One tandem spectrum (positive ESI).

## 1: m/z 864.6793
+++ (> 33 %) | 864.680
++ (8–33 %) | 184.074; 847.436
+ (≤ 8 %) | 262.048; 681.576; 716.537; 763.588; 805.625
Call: Precursor ion composition C51H95NO7P+; no structure assigned. RT = 486 s.
Peak assignments: 184.074 = C5H15NO4P+; 262.048 = C9H13NO6P+; 681.576 = C38H82O7P+; 864.680 = C51H95NO7P+ (precursor)

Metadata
Source: Homo sapiens
Time: visit 4
Clinical group: metabolic syndrome
Material: plasma
Data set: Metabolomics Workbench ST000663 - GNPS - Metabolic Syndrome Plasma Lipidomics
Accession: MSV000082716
